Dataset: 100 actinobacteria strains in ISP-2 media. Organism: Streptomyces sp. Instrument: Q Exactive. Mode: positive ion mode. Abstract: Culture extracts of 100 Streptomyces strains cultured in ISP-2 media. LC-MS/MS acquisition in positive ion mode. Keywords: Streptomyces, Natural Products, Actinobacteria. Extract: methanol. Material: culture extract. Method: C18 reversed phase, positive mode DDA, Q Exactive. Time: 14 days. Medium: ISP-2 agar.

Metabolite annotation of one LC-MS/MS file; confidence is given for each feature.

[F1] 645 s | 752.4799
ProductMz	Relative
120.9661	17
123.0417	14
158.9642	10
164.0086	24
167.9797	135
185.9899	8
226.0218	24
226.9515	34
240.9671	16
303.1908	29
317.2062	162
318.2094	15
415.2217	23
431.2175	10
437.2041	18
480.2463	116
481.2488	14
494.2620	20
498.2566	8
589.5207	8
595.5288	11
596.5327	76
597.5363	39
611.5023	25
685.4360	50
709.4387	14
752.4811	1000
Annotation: Unassigned.

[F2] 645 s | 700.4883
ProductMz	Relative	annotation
120.9662	503
123.0416	55
145.9978	44	C2H6NNaO3P+
158.9642	63
164.0083	1000	C2H8NNaO4P+
226.9515	343
240.9671	268
401.2070	42	C18H35NaO6P+
537.4877	604
538.4914	143
559.4697	735	C34H64NaO4+
560.4735	166
657.4461	173	C34H67NaO8P+
700.4927	58	precursor
Annotation: Likely formula C36H72NO8P ([M+Na]+, ion C36H72NNaO8P+). Class: Glycerophospholipids. Estimated probability 0.97.

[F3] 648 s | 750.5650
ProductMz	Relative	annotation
109.1012	47	C8H13+
111.1167	45	C8H15+
341.3054	101
595.5295	1000	C37H71O5+
596.5332	229
608.5319	42
Annotation: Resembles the [M+H]+ spectrum of PC 30:0 (m/z 706.5381); the precursor differs by +C2H4O. Formula C40H80NO9P, [M+H]+. Treat the relationship as a lead only.

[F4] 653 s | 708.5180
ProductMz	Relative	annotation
109.1012	42	C8H13+
313.2737	105	C19H37O3+
567.4985	1000	C35H67O5+
568.5019	202
Annotation: Ion formula C37H75NO9P+; adduct and structure open. Class: Glycerophospholipids. Estimated probability 0.99.
